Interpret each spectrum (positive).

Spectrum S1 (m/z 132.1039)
s [>50%]: 132.103 [C6H14NO2+ precursor] / 86.097 [C5H12N+ (loss of CH2O2)]
m [15-50%]: 115.091 / 87.083 [C5H11O+ (loss of CH3NO)]
w [<15%]: 115.115 / 115.077 [C6H11O2+ (loss of NH3)] / 113.963 / 113.059 / 87.099 / 76.912 / 76.900
Call: C6H14NO2+; most likely C6H13NO2 as [M+H]+. No structure assigned. RT 125 s.
Candidates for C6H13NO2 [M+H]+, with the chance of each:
  Leucine, CC(C)CC(N)C(=O)O (0.15)
  other (0.85)

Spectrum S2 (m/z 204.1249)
s [>50%]: 187.098 [C9H15O4+ (loss of NH3)]
m [15-50%]: 169.088 [C9H13O3+ (loss of H2O + NH3)] / 151.078 [C9H11O2+ (loss of 2 H2O + NH3)] / 123.083 [C8H11O+ (loss of CH7NO3)]
w [<15%]: 193.068 / 188.104 / 183.083 / 170.092 / 151.104 / 150.103 / 145.059 / 141.092 [C8H13O2+ (loss of CH5NO2)] / 139.084 / 81.073
Call: C9H18NO4+; most likely C9H14O4 as [M+NH4]+. No structure assigned. RT 126 s.
Candidates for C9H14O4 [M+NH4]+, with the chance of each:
  5-(2-Methylpropyl)tetrahydro-2-oxo-3-furancarboxylic acid, CC(C)CC1CC(C(=O)O)C(=O)O1 (0.12)
  5-Butyltetrahydro-2-oxo-3-furancarboxylic acid, CCCCC1CC(C(=O)O)C(=O)O1 (0.05)
  3-(Carboxymethyl)-2,2-dimethylcyclobutanecarboxylic acid, CC1(C)C(CC(=O)O)CC1C(=O)O (0.03)
  4-butyl-5-oxooxolane-2-carboxylic acid, CCCCC1CC(C(=O)O)OC1=O (0.03)
  other (0.77)

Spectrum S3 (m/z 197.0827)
s [>50%]: 197.082 [C10H13O4+ precursor] / 179.072 [C10H11O3+ (loss of H2O)] / 151.041 [C8H7O3+ (loss of C2H6O)]
m [15-50%]: 181.088 / 179.112 / 151.078 [C9H11O2+ (loss of CH2O2)] / 140.048 / 137.059 / 125.061 [C7H9O2+ (loss of C3H4O2)] / 109.104 / 95.052
w [<15%]: 122.039 / 121.064 / 115.083
Call: Composition C10H13O4+; not identified further. RT 129 s.
Candidates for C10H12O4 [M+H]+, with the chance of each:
  Xanthoxylin, COc1cc(O)c(C(C)=O)c(OC)c1 (0.06)
  beta-Hydroxypropiovanillone, COc1cc(C(=O)CCO)ccc1O (0.03)
  Curvulide B1, CC1OC(=O)C=CC(O)C=CC2OC12 (0.03)
  other (0.88)

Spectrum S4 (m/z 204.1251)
s [>50%]: 187.099 [C9H15O4+ (loss of NH3)] / 169.087 [C9H13O3+ (loss of H2O + NH3)]
m [15-50%]: 151.078 [C9H11O2+ (loss of 2 H2O + NH3)] / 123.082 [C8H11O+ (loss of CH7NO3)]
w [<15%]: 188.102 / 170.091 / 142.097 / 141.093 [C8H13O2+ (loss of CH5NO2)] / 139.074 / 124.086 / 105.072 [C8H9+ (loss of CH9NO4)] / 101.024 [C4H5O3+ (loss of C5H13NO)] / 95.087 [C7H11+ (loss of C2H7NO4)]
Call: C9H18NO4+; most likely C9H14O4 as [M+NH4]+. No structure assigned. RT 130 s.

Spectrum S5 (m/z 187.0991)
s [>50%]: 187.099 [C9H15O4+ precursor] / 169.087 [C9H13O3+ (loss of H2O)] / 123.082 [C8H11O+ (loss of CH2O2 + H2O)]
m [15-50%]: 151.077 [C9H11O2+ (loss of 2 H2O)] / 141.093 [C8H13O2+ (loss of CH2O2)] / 95.088 [C7H11+ (loss of C2H4O4)]
w [<15%]: 171.100 / 170.091 / 154.062 / 152.082 / 124.085 / 105.073 / 99.085 / 81.072 [C6H9+ (loss of C3H6O4)]
Call: C9H15O4+; most likely C9H14O4 as [M+H]+. No structure assigned. RT 131 s.
Candidates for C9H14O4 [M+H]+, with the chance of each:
  3-(7-oxooxepan-2-yl)propanoic acid, O=C(O)CCC1CCCCC(=O)O1 (0.06)
  other (0.94)

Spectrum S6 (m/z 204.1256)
s [>50%]: 187.099 [C9H15O4+ (loss of NH3)]
m [15-50%]: 169.088 [C9H13O3+ (loss of H2O + NH3)] / 151.077 [C9H11O2+ (loss of 2 H2O + NH3)] / 123.082 [C8H11O+ (loss of CH7NO3)]
w [<15%]: 204.126 [C9H18NO4+ precursor] / 188.101 / 182.073 / 171.102 / 152.080 / 141.095 / 124.085
Call: C9H18NO4+; most likely C9H14O4 as [M+NH4]+. No structure assigned. RT 132 s.

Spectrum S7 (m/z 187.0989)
s [>50%]: 187.099 [C9H15O4+ precursor] / 169.088 [C9H13O3+ (loss of H2O)] / 123.082 [C8H11O+ (loss of CH2O2 + H2O)]
m [15-50%]: 151.076 [C9H11O2+ (loss of 2 H2O)] / 141.093 [C8H13O2+ (loss of CH2O2)] / 95.088
w [<15%]: 171.103 / 163.114 / 154.058 / 152.080 / 124.084 / 105.071 [C8H9+ (loss of CH6O4)] / 96.090 / 93.072 [C7H9+ (loss of C2H6O4)]
Call: C9H15O4+; most likely C9H14O4 as [M+H]+. No structure assigned. RT 133 s.

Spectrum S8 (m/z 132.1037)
s [>50%]: 132.104 [C6H14NO2+ precursor] / 86.098 [C5H12N+ (loss of CH2O2)]
w [<15%]: 87.098
Call: C6H14NO2+; most likely C6H13NO2 as [M+H]+. No structure assigned. RT 139 s.
Candidates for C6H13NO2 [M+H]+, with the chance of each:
  Leucine, CC(C)CC(N)C(=O)O (0.25)
  Isoleucine, CCC(C)C(N)C(=O)O (0.08)
  other (0.67)

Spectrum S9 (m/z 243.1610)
s [>50%]: 225.150 [C13H21O3+ (loss of H2O)] / 207.140 [C13H19O2+ (loss of 2 H2O)]
m [15-50%]: 243.159 [C13H23O4+ precursor] / 209.113 / 207.103 / 167.108 [C10H15O2+ (loss of C3H8O2)] / 153.094 [C9H13O2+ (loss of C4H10O2)] / 149.099 / 137.098 [C9H13O+ (loss of C4H10O3)] / 125.098 [C8H13O+ (loss of C5H10O3)] / 123.082 [C8H11O+ (loss of C5H12O3)] / 121.101 [C9H13+ (loss of C4H10O4)] / 101.063 / 99.045 [C5H7O2+ (loss of C8H16O2)]
Call: C13H23O4+; most likely C13H22O4 as [M+H]+. No structure assigned. RT 143 s.

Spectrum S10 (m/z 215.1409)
s [>50%]: 172.136 [C9H18NO2+ (loss of HNCO)] / 154.125 [C9H16NO+ (loss of CH3NO2)]
m [15-50%]: 215.140 [C10H19N2O3+ precursor] / 197.132 [C10H17N2O2+ (loss of H2O)] / 155.128 / 109.105
w [<15%]: 173.140 / 150.085 / 137.099 / 91.058
Call: C10H19N2O3+; most likely C10H18N2O3 as [M+H]+. No structure assigned. RT 151 s.
Candidates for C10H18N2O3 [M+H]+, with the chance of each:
  Dethiobiotin, CC1NC(=O)NC1CCCCCC(=O)O (0.37)
  2-[1-[(carbamoylamino)methyl]cyclohexyl]acetic acid, NC(=O)NCC1(CC(=O)O)CCCCC1 (0.16)
  other (0.47)

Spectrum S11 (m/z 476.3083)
s [>50%]: 476.308 [C20H46NO11+ precursor] / 459.282 [C20H43O11+ (loss of NH3)] / 133.088 [C6H13O3+ (*CCOCCOCCO)]
m [15-50%]: 460.284 / 177.113 [C8H17O4+ (*CCOCCOCCOCCO)] / 89.062 [C4H9O2+ (*CCOCCO)]
w [<15%]: 461.283 / 297.153 / 281.142 / 279.144 / 267.159 / 265.107 / 260.117 [C11H18NO6+] / 221.139 [C10H21O5+ (*CCOCCOCCOCCOCCO)]
Call: [M+NH4]+ of C20H42O11: decaethylene glycol, OCCOCCOCCOCCOCCOCCOCCOCCOCCOCCO. RT 160 s.
Candidates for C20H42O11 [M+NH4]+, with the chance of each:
  decaethylene glycol, OCCOCCOCCOCCOCCOCCOCCOCCOCCOCCO (0.97)
  other (0.03)

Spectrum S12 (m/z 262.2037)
s [>50%]: 227.168 [C13H23O3+ (loss of H2O + NH3)]
m [15-50%]: 245.140 / 228.171 / 227.131 / 209.155 [C13H21O2+ (loss of 2 H2O + NH3)] / 151.114 [C10H15O+ (loss of C3H13NO3)] / 127.112 [C8H15O+ (loss of C5H13NO3)] / 109.103 [C8H13+ (loss of C5H15NO4)]
w [<15%]: 191.144 [C13H19O+ (loss of H9NO3)] / 189.115 [C9H17O4+ (loss of C4H11N)] / 173.132 / 167.146 [C11H19O+ (loss of C2H9NO3)] / 125.097 [C8H13O+ (loss of C5H15NO3)] / 99.048
Call: C13H28NO4+; most likely C13H24O4 as [M+NH4]+. No structure assigned. RT 173 s.

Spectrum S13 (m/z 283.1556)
s [>50%]: 283.156 [C15H23O5+ precursor] / 183.103 [C10H15O3+ (loss of C5H8O2)] / 165.092 [C10H13O2+ (loss of C5H10O3)] / 99.047 [C5H7O2+ (loss of C10H16O3)]
m [15-50%]: 267.161 / 265.146 [C15H21O4+ (loss of H2O)] / 264.166 / 247.144 / 187.113 [C13H15O+ (loss of C2H8O4)] / 137.097 [C9H13O+ (loss of C6H10O4)] / 136.119 / 125.060 [C7H9O2+ (loss of C8H14O3)] / 95.087 [C7H11+ (loss of C8H12O5)] / 83.052
Call: Composition C15H23O5+; not identified further. RT 181 s.

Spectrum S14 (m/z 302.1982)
s [>50%]: 267.161 [C15H23O4+ (loss of H2O + NH3)]
m [15-50%]: 268.164 / 251.167 / 249.150 [C15H21O3+ (loss of 2 H2O + NH3)] / 209.120 [C12H17O3+ (loss of C3H11NO2)]
w [<15%]: 302.198 [C15H28NO5+ precursor] / 245.072 / 227.064 / 208.087 / 191.109 [C12H15O2+ (loss of C3H13NO3)] / 183.103 [C10H15O3+ (loss of C5H13NO2)] / 167.108 [C10H15O2+ (loss of C5H13NO3)] / 163.113 [C11H15O+ (loss of C4H13NO4)] / 127.078
Call: C15H28NO5+; most likely C15H24O5 as [M+NH4]+. No structure assigned. RT 186 s.

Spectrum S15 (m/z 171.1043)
s [>50%]: 125.098 [C8H13O+ (loss of CH2O2)] / 97.103 [C7H13+ (loss of C2H2O3)]
m [15-50%]: 171.104 [C9H15O3+ precursor] / 135.084 / 126.102 / 107.088 [C8H11+ (loss of CH2O2 + H2O)]
w [<15%]: 155.106 / 153.093 [C9H13O2+ (loss of H2O)] / 143.108 [C8H15O2+ (loss of CO)] / 111.084 / 93.071 [C7H9+ (loss of C2H6O3)] / 84.053 / 83.088 [C6H11+ (loss of C3H4O3)] / 79.060
Call: Composition C9H15O3+; not identified further. RT 187 s.
Candidates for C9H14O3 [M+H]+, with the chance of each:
  3-butyl-3-methyloxolane-2,5-dione, CCCCC1(C)CC(=O)OC1=O (0.05)
  3,3,4,4-tetramethyloxane-2,6-dione, CC1(C)CC(=O)OC(=O)C1(C)C (0.05)
  3-methyl-3-propyloxane-2,6-dione, CCCC1(C)CCC(=O)OC1=O (0.03)
  other (0.87)

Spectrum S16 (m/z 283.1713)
s [>50%]: 107.051 [C7H7O+ (loss of C12H16O)]
m [15-50%]: 283.170 [C19H23O2+ precursor] / 189.129 [C13H17O+ (loss of C6H6O)]
w [<15%]: 281.227 / 133.066 [C9H9O+ (loss of C10H14O)] / 108.053
Call: Composition C19H23O2+; not identified further. RT 217 s.
Candidates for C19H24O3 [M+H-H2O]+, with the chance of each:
  Centrolobol, Oc1ccc(CCCCC(O)CCc2ccc(O)cc2)cc1 (0.10)
  other (0.90)

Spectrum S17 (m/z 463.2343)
s [>50%]: 373.183 [C25H25O3+ (loss of H10O5)] / 349.182 [C23H25O3+ (loss of C2H10O5)] / 307.170 / 283.171 [C19H23O2+ (loss of C6H12O6)] / 107.051 [C7H7O+]
m [15-50%]: 409.200 [C25H29O5+ (loss of 3 H2O)] / 391.195 [C25H27O4+ (loss of H8O4)] / 374.193 / 331.172 [C23H23O2+ (loss of C2H12O6)] / 284.172 / 189.128 [C13H17O+] / 187.115 / 173.062 [C11H9O2+] / 108.056
Call: C25H35O8+; most likely C25H34O8 as [M+H]+. No structure assigned. RT 217 s.
Candidates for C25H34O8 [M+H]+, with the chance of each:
  OCC1OC(OC(CCCCc2ccc(O)cc2)CCc2ccc(O)cc2)C(O)C(O)C1O (0.10)
  other (0.90)

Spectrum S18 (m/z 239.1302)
s [>50%]: 163.078 [C10H11O2+ (loss of C3H8O2)]
m [15-50%]: 105.035 [C7H5O+ (loss of C6H14O3)]
w [<15%]: 239.127 / 164.081
Call: C13H19O4+; most likely C13H18O4 as [M+H]+. No structure assigned. Likely class: Benzene and substituted derivatives. RT 235 s.
Candidates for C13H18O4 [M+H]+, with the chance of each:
  1-(2-hydroxypropoxy)propan-2-yl benzoate, CC(O)COCC(C)OC(=O)c1ccccc1 (0.30)
  3-(3-hydroxypropoxy)propyl benzoate, O=C(OCCCOCCCO)c1ccccc1 (0.12)
  2-(2-hydroxypropoxy)propyl benzoate, CC(O)COC(C)COC(=O)c1ccccc1 (0.06)
  1-(1-hydroxypropan-2-yloxy)propan-2-yl benzoate, CC(CO)OCC(C)OC(=O)c1ccccc1 (0.06)
  2-(1-hydroxypropan-2-yloxy)propyl benzoate, CC(CO)OC(C)COC(=O)c1ccccc1 (0.03)
  other (0.43)

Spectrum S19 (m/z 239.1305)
s [>50%]: 163.078 [C10H11O2+ (loss of C3H8O2)]
m [15-50%]: 105.036 [C7H5O+ (loss of C6H14O3)]
w [<15%]: 164.081
Call: C13H19O4+; most likely C13H18O4 as [M+H]+. No structure assigned. Likely class: Benzene and substituted derivatives. RT 239 s.
Candidates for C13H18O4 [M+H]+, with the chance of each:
  1-(2-hydroxypropoxy)propan-2-yl benzoate, CC(O)COCC(C)OC(=O)c1ccccc1 (0.30)
  3-(3-hydroxypropoxy)propyl benzoate, O=C(OCCCOCCCO)c1ccccc1 (0.12)
  2-(2-hydroxypropoxy)propyl benzoate, CC(O)COC(C)COC(=O)c1ccccc1 (0.06)
  1-(1-hydroxypropan-2-yloxy)propan-2-yl benzoate, CC(CO)OCC(C)OC(=O)c1ccccc1 (0.06)
  2-(1-hydroxypropan-2-yloxy)propyl benzoate, CC(CO)OC(C)COC(=O)c1ccccc1 (0.03)
  other (0.43)

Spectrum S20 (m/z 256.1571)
s [>50%]: 163.078 [C10H11O2+ (loss of C3H11NO2)]
m [15-50%]: 239.131 [C13H19O4+ (loss of NH3)] / 117.093 [C6H13O2+ (loss of C7H9NO2)] / 105.036
w [<15%]: 240.135 / 164.081
Call: C13H22NO4+; most likely C13H18O4 as [M+NH4]+. No structure assigned. Likely class: Benzene and substituted derivatives. RT 246 s.
Candidates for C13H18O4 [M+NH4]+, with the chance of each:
  1-(2-hydroxypropoxy)propan-2-yl benzoate, CC(O)COCC(C)OC(=O)c1ccccc1 (0.28)
  1-(1-hydroxypropan-2-yloxy)propan-2-yl benzoate, CC(CO)OCC(C)OC(=O)c1ccccc1 (0.09)
  2-(2-hydroxypropoxy)propyl benzoate, CC(O)COC(C)COC(=O)c1ccccc1 (0.07)
  2-(1-hydroxypropan-2-yloxy)propyl benzoate, CC(CO)OC(C)COC(=O)c1ccccc1 (0.03)
  other (0.53)

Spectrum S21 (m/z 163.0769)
s [>50%]: 163.077 [C10H11O2+ precursor] / 105.035 [C7H5O+ (loss of C3H6O)]
m [15-50%]: 145.040 / 103.058 / 91.057
w [<15%]: 128.962
Call: Composition C10H11O2+; not identified further. Possibly formed in the source. RT 272 s.

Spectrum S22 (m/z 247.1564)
s [>50%]: 145.088 [C7H13O3+ (loss of C5H10O2)] / 89.025 [C3H5O3+ (loss of C9H18O2)]
m [15-50%]: 201.151 [C11H21O3+ (loss of CH2O2)]
w [<15%]: 247.157 [C12H23O5+ precursor] / 202.152 / 191.092 [C8H15O5+ (loss of C4H8)] / 173.082 [C8H13O4+ (loss of C4H10O)] / 163.098 [C7H15O4+ (loss of C5H8O)] / 146.092 / 135.031 [C4H7O5+ (loss of C8H16)] / 117.021 [C4H5O4+ (loss of C8H18O)]
Call: C12H23O5+; most likely C12H22O5 as [M+H]+. No structure assigned. RT 285 s.
Candidates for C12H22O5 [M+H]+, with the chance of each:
  dibutyl (s)-malate, CCCCOC(=O)CC(O)C(=O)OCCCC (0.19)
  butyl 2-(2-butoxy-2-oxoethoxy)acetate, CCCCOC(=O)COCC(=O)OCCCC (0.06)
  other (0.75)

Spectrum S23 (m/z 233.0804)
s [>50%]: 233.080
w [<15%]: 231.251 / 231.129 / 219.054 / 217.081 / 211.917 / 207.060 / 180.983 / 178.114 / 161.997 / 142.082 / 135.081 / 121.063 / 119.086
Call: Unassigned. RT 298 s.

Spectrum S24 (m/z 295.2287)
s [>50%]: 295.229 [C18H31O3+ precursor] / 279.236 / 277.218 [C18H29O2+ (loss of H2O)]
m [15-50%]: 278.220 / 261.221 / 161.133 [C12H17+ (loss of C6H14O3)] / 151.113 [C10H15O+ (loss of C8H16O2)] / 135.118 [C10H15+ (loss of C8H16O3)] / 127.118 / 121.102 [C9H13+ (loss of C9H18O3)] / 111.082 [C7H11O+ (loss of C11H20O2)] / 99.082 [C6H11O+ (loss of C12H20O2)] / 95.089 / 93.071 [C7H9+]
Call: Composition C18H31O3+; not identified further. RT 319 s.

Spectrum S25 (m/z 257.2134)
s [>50%]: 239.202 [C15H27O2+ (loss of H2O)] / 221.193 [C15H25O+ (loss of 2 H2O)] / 203.182 [C15H23+ (loss of 3 H2O)] / 123.119 [C9H15+ (loss of C6H14O3)]
m [15-50%]: 204.177 / 193.197 [C14H25+ (loss of CH2O2 + H2O)] / 147.118 / 137.133 [C10H17+ (loss of C5H12O3)] / 137.098 [C9H13O+ (loss of C6H16O2)] / 111.121 / 109.103 [C8H13+ (loss of C7H16O3)] / 97.104 / 95.088 / 81.071 [C6H9+ (loss of C9H20O3)]
Call: Composition C15H29O3+; not identified further. RT 336 s.

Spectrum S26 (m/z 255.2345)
s [>50%]: 237.223 [C16H29O+ (loss of H2O)] / 219.213 [C16H27+ (loss of 2 H2O)] / 177.166 [C13H21+ (loss of C3H10O2)] / 171.142 / 153.129 [C10H17O+ (loss of C6H14O)] / 135.118 [C10H15+ (loss of C6H16O2)] / 97.103 [C7H13+ (loss of C9H18O2)]
m [15-50%]: 167.147 / 163.077 / 149.132 / 139.114 [C9H15O+ (loss of C7H16O)] / 137.132 / 121.102 [C9H13+ (loss of C7H18O2)] / 107.085 [C8H11+ (loss of C8H20O2)]
Call: Composition C16H31O2+; not identified further. RT 341 s.

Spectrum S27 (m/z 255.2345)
s [>50%]: 237.224 [C16H29O+ (loss of H2O)] / 219.212 [C16H27+ (loss of 2 H2O)]
m [15-50%]: 255.235 [C16H31O2+ precursor] / 238.225 / 181.161 [C12H21O+ (loss of C4H10O)] / 167.146 [C11H19O+ (loss of C5H12O)] / 163.151 / 149.137 / 139.114 [C9H15O+ (loss of C7H16O)] / 135.120 / 121.104 [C9H13+ (loss of C7H18O2)] / 111.084 / 95.088 [C7H11+ (loss of C9H20O2)] / 83.086 [C6H11+ (loss of C10H20O2)]
Call: Composition C16H31O2+; not identified further. RT 344 s.

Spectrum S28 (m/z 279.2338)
s [>50%]: 279.235 [C18H31O2+ precursor]
m [15-50%]: 233.136 / 123.119 [C9H15+ (loss of C9H16O2)] / 95.087 [C7H11+ (loss of C11H20O2)]
w [<15%]: 261.224 [C18H29O+ (loss of H2O)] / 223.169 [C14H23O2+ (loss of C4H8)] / 217.197 [C16H25+ (loss of C2H6O2)] / 210.155 / 151.151 [C11H19+ (loss of C7H12O2)] / 139.145 / 137.133 [C10H17+ (loss of C8H14O2)] / 99.082 [C6H11O+ (loss of C12H20O)] / 93.072 [C7H9+ (loss of C11H22O2)] / 81.072
Call: Composition C18H31O2+; not identified further. RT 353 s.

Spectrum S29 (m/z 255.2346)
s [>50%]: 237.222 [C16H29O+ (loss of H2O)] / 219.213 [C16H27+ (loss of 2 H2O)]
m [15-50%]: 255.231 / 238.226 / 220.212 / 181.159 [C12H21O+ (loss of C4H10O)] / 163.074 / 153.128 [C10H17O+ (loss of C6H14O)] / 150.143 / 125.135 [C9H17+ (loss of C7H14O2)] / 121.100 / 97.102 [C7H13+ (loss of C9H18O2)] / 95.088 [C7H11+ (loss of C9H20O2)] / 83.087 [C6H11+ (loss of C10H20O2)]
Call: Composition C16H31O2+; not identified further. RT 371 s.
Candidates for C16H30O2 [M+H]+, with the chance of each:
  5-Dodecyldihydro-2(3H)-furanone, CCCCCCCCCCCCC1CCC(=O)O1 (0.10)
  5-hexadecanolide, CCCCCCCCCCCC1CCCC(=O)O1 (0.10)
  other (0.80)

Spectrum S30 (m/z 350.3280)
s [>50%]: 333.302 [C19H41O4+ (loss of NH3)] / 151.099 [C6H15O4+ (loss of C13H29N)]
m [15-50%]: 334.305
w [<15%]: 323.277 / 181.164 / 171.119 / 133.086 / 99.120 / 89.061
Call: C19H44NO4+; most likely C19H40O4 as [M+NH4]+. No structure assigned. Likely class: Organooxygen compounds. RT 417 s.
Candidates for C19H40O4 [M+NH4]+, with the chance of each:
  2-[2-(2-tridecoxyethoxy)ethoxy]ethanol, CCCCCCCCCCCCCOCCOCCOCCO (0.50)
  2-[2-[2-(11-methyldodecoxy)ethoxy]ethoxy]ethanol, CC(C)CCCCCCCCCCOCCOCCOCCO (0.08)
  other (0.42)

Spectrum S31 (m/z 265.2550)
s [>50%]: 265.254 [C18H33O+ precursor]
m [15-50%]: 248.245 / 247.243 [C18H31+ (loss of H2O)] / 149.132 [C11H17+ (loss of C7H16O)] / 121.102 [C9H13+ (loss of C9H20O)] / 109.102 [C8H13+ (loss of C10H20O)]
w [<15%]: 191.183 [C14H23+ (loss of C4H10O)] / 181.159 [C12H21O+ (loss of C6H12)] / 181.052 / 177.164 [C13H21+ (loss of C5H12O)] / 137.135 [C10H17+ (loss of C8H16O)] / 135.118 [C10H15+ (loss of C8H18O)] / 123.120 [C9H15+ (loss of C9H18O)] / 111.122
Call: Composition C18H33O+; not identified further. RT 465 s.

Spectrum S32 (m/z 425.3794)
s [>50%]: 425.378 [C30H49O+ precursor]
m [15-50%]: 408.364 / 407.367 [C30H47+ (loss of H2O)] / 245.229 [C18H29+ (loss of C12H20O)] / 231.213 [C17H27+ (loss of C13H22O)] / 207.182 / 205.199 / 191.182 [C14H23+] / 189.166 [C14H21+] / 180.992 / 141.094 / 123.122 / 109.103 [C8H13+] / 95.087 [C7H11+]
Call: Composition C30H49O+; not identified further. Likely class: Prenol lipids. RT 492 s.

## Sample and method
Species: Homo sapiens
Instrument: maXis
Preparation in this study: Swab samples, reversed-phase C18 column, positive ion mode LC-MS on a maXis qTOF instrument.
Sample: material: swab, nose; method: C18 column, positive mode, maXis
Project: Surferbiome Morocco
